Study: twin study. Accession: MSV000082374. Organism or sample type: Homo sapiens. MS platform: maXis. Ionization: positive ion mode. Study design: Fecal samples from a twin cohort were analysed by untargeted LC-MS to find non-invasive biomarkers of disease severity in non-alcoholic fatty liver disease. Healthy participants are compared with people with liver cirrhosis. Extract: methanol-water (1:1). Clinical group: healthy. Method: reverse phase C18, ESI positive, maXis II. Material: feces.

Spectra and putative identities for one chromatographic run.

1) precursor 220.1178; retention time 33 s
over 20%: 220.1184 [C9H18NO5+ (precursor)]; 90.0542 [C3H8NO2+]; 202.1060 [C9H16NO4+ (H2O lost)] | up to 20%: 116.0305; 87.0791 [C5H11O+]; 124.0765; 160.0983; 173.1196; 115.9988; 117.0335 [C8H5O+]; 132.1058; 142.1059; 85.0695; 173.1339; 116.0518; 130.0744; 142.0857 [C7H12NO2+ (C2H6O3 lost)]; 130.0391; 81.0699 [C6H9+]; 114.0569; 184.0987; 162.9991; 174.1091; 174.1354; 175.0896; 100.0384 [C4H6NO2+]; 204.9437; 158.0310; 144.0813; 202.0478; 176.1040; 178.8893
Annotation?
The ion is C9H18NO5+. Estimated probability 1.00.
Candidates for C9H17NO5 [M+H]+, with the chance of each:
- pantothenic acid, CC(C)(CO)C(O)C(=O)NCCC(=O)O: 0.38
- other: 0.62

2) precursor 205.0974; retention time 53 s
over 20%: 188.0703 [C11H10NO2+ (NH3 lost)] | up to 20%: 146.0588 [C9H8NO+ (C2H5NO lost)]; 117.0566 [C8H7N+•]; 115.0560; 130.0679; 159.0893; 188.0443; 142.0579; 144.0955; 147.0658; 145.0879; 205.1010; 144.0134; 75.0267; 119.0689; 179.1254; 177.0340; 81.0274; 119.0828; 187.0707; 132.0862; 189.0703; 144.1732; 188.1307; 189.1001
What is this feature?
C11H13N2O2+; most likely C11H12N2O2 as [M+H]+. No structure assigned. Estimated probability 0.93.
Candidates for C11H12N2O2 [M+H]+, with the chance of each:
- 2-(1H-indol-3-ylmethylamino)acetic acid, O=C(O)CNCc1c[nH]c2ccccc12: 0.13
- Tryptophan, NC(Cc1c[nH]c2ccccc12)C(=O)O: 0.07
- other: 0.80

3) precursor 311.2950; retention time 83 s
over 20%: 265.2531 [C18H33O+ (C2H6O lost)]; 247.2415 [C18H31+ (C2H8O2 lost)]; 311.2928 [C20H39O2+ (precursor)]; 266.2519; 245.2248 [C18H29+ (C2H10O2 lost)]; 263.2391; 163.1466 [C12H19+]; 248.2455; 264.2443; 149.1276 | up to 20%: 97.0987; 111.1175; 167.1413; 309.2804; 135.1175; 83.0849 [C6H11+]; 195.1737 [C13H23O+]; 227.1997 [C14H27O2+ (C6H12 lost)]; 218.0865; 184.1508; 137.1301; 139.1045; 179.1783 [C13H23+]; 275.1994; 280.1640; 204.1411; 205.1536; 181.1504; 95.0775; 117.0589; 151.1494; 205.1929; 228.2117; 259.1239; 107.0857 [C8H11+]; 138.1347
Which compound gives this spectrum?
The ion is C20H39O2+. Likely class: Fatty Acyls. Estimated probability 0.99.

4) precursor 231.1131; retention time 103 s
over 20%: 158.0947; 214.0847 [C13H12NO2+ (NH3 lost)]; 188.0719; 143.0730 [C10H9N+•]; 231.1134 [C13H15N2O2+ (precursor)]; 144.0777 | up to 20%: 168.0810 [C12H10N+ (CH5NO2 lost)]; 146.0610; 130.0647 [C9H8N+ indolylmethyl (quinolinium)]; 157.0854; 156.0825; 159.1088; 117.0587; 187.1130; 154.0648 [C11H8N+ (C2H7NO2 lost)]; 102.0546 [C4H8NO2+]; 169.0911; 190.1099; 118.0666; 160.9967; 119.0737; 116.0627; 182.9762; 171.0996; 166.8949; 170.0925; 189.0780; 167.0752; 168.0575
Annotation?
C13H14N2O2, seen as [M+H]+. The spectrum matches Tetrahydroharman-3-carboxylic acid, CC1NC(C(=O)O)Cc2c1[nH]c1ccccc21 (MSI level 2). Class: Alkaloids and derivatives > Harmala alkaloids.

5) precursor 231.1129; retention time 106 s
over 20%: 158.0957 [C11H12N+ (C2H3NO2 lost)]; 168.0780 | up to 20%: 214.0862 [C13H12NO2+ (NH3 lost)]; 143.0723 [C10H9N+•]; 188.0695 [C11H10NO2+ (C2H5N lost)]; 130.0660; 231.1124 [C13H15N2O2+ (precursor)]; 215.0921; 157.0903; 156.0805 [C11H10N+ (C2H5NO2 lost)]; 159.0986; 144.0848; 187.1229; 127.0417; 116.0617; 167.0728; 154.0593; 129.0321; 97.9923; 158.0566; 115.0537; 146.0519; 199.0543; 118.0650 [C8H8N+]; 131.0754; 156.1932
What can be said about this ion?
Level 3: C13H14N2O2 | [M+H]+ | Tetrahydroharman-3-carboxylic acid or isomer | c12ccccc1[nH]c1c2CC(C(=O)O)NC1C. Belongs to Harmala alkaloids.

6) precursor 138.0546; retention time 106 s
over 20%: 120.0429 [C7H6NO+ (H2O lost)] | up to 20%: 92.0500 [C6H6N+ (CH2O2 lost)]; 138.0535 [C7H8NO2+ (precursor)]; 93.0514; 121.0439
What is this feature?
The ion is C7H8NO2+. Estimated probability 1.00.

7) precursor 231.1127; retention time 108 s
over 20%: 231.1130 [C13H15N2O2+ (precursor)]; 158.0964 [C11H12N+ (C2H3NO2 lost)]; 214.0865 [C13H12NO2+ (NH3 lost)]; 188.0707 [C11H10NO2+ (C2H5N lost)] | up to 20%: 168.0808 [C12H10N+ (CH5NO2 lost)]; 143.0737; 159.1005; 130.0639 [C9H8N+]; 215.0923; 156.0809; 144.0833; 196.0774; 167.0679; 185.1044; 189.0717; 157.0840; 188.1303; 154.0609; 117.0544; 169.0812; 128.0494; 132.0829; 187.1246
What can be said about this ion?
C13H14N2O2, [M+H]+: Tetrahydroharman-3-carboxylic acid or an isomer (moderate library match). CC1NC(C(=O)O)Cc2c1[nH]c1ccccc21. Compound class: Alkaloids and derivatives > Harmala alkaloids.

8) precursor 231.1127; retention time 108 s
over 20%: 158.0952 [C11H12N+ (C2H3NO2 lost)]; 231.1136 [C13H15N2O2+ (precursor)]; 214.0876; 188.0715 | up to 20%: 143.0727 [C10H9N+•]; 168.0812 [C12H10N+ (CH5NO2 lost)]; 130.0646 [C9H8N+ indolylmethyl (quinolinium)]; 146.0585 [C9H8NO+ (C4H7NO lost)]; 215.0896; 159.1007; 144.0822; 157.0886; 154.0689; 169.0827; 158.0677; 118.9435; 172.0758; 188.0392; 189.9017
Which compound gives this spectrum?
[M+H]+, C13H14N2O2, CC1NC(C(=O)O)Cc2c1[nH]c1ccccc21, Tetrahydroharman-3-carboxylic acid [level 2]. (Alkaloids and derivatives / Harmala alkaloids)

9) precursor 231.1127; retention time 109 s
over 20%: 158.0961 [C11H12N+ (C2H3NO2 lost)]; 231.1127 [C13H15N2O2+ (precursor)]; 214.0852 [C13H12NO2+ (NH3 lost)]; 188.0710 [C11H10NO2+ (C2H5N lost)] | up to 20%: 159.0993; 130.0655 [C9H8N+]; 143.0718 [C10H9N+•]; 168.0780; 215.0841; 185.1081; 157.0913; 156.0812; 170.0941; 144.0771; 154.0617; 172.0743; 170.0567; 189.0751; 160.1148; 187.1161; 132.0821; 167.0734; 117.0491
Which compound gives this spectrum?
Tentative: Tetrahydroharman-3-carboxylic acid (C13H14N2O2, [M+H]+), CC1NC(C(=O)O)Cc2c1[nH]c1ccccc21, or a close isomer. Class: Alkaloids and derivatives > Harmala alkaloids.

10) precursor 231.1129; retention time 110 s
over 20%: 231.1125 [C13H15N2O2+ (precursor)]; 158.0958 [C11H12N+ (C2H3NO2 lost)]; 214.0857 [C13H12NO2+ (NH3 lost)]; 188.0722 | up to 20%: 159.0989; 168.0818; 143.0732 [C10H9N+•]; 130.0660; 215.0888; 154.0638 [C11H8N+ (C2H7NO2 lost)]; 167.0721; 156.0855; 170.0959 [C12H12N+ (CH3NO2 lost)]; 102.0551 [C4H8NO2+]; 144.0797 [C10H10N+ (C3H5NO2 lost)]; 157.0873; 155.0672; 116.0618; 187.1268; 185.1014; 115.0534; 146.0591 [C9H8NO+ (C4H7NO lost)]; 128.0488; 160.0494
Identity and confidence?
Putatively Tetrahydroharman-3-carboxylic acid (C13H14N2O2, [M+H]+): CC1NC(C(=O)O)Cc2c1[nH]c1ccccc21. Compound class: Alkaloids and derivatives / Harmala alkaloids.

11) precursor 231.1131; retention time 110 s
over 20%: 158.0961 [C11H12N+ (C2H3NO2 lost)]; 231.1117 [C13H15N2O2+ (precursor)]; 214.0862 [C13H12NO2+ (NH3 lost)]; 188.0704 [C11H10NO2+ (C2H5N lost)] | up to 20%: 159.0992; 168.0815; 143.0732; 170.0964 [C12H12N+ (CH3NO2 lost)]; 155.0639; 215.0888; 130.0691; 187.1208; 156.0808; 157.0893; 189.0691; 144.0843; 216.0944; 196.0744 [C13H10NO+ (H2O + NH3 lost)]; 167.0716; 141.0573; 172.0744; 185.1067; 117.0621; 154.0622; 160.0963
Best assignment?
Tentative: Tetrahydroharman-3-carboxylic acid (C13H14N2O2, [M+H]+), CC1NC(C(=O)O)Cc2c1[nH]c1ccccc21, or a close isomer. Belongs to Alkaloids and derivatives > Harmala alkaloids.

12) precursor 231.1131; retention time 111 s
over 20%: 158.0957 [C11H12N+ (C2H3NO2 lost)]; 231.1121 [C13H15N2O2+ (precursor)]; 214.0851 [C13H12NO2+ (NH3 lost)]; 188.0698 [C11H10NO2+ (C2H5N lost)] | up to 20%: 143.0709; 159.0985; 130.0645 [C9H8N+ indolylmethyl (quinolinium)]; 157.0902; 168.0750; 154.0658; 146.0597 [C9H8NO+ (C4H7NO lost)]; 156.0797; 167.0745; 171.0172; 169.0787; 145.0754; 153.0547; 189.0683; 156.0590
Identity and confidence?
Tetrahydroharman-3-carboxylic acid, C13H14N2O2, [M+H]+, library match (level 2). SMILES CC1NC(C(=O)O)Cc2c1[nH]c1ccccc21. Belongs to Harmala alkaloids.
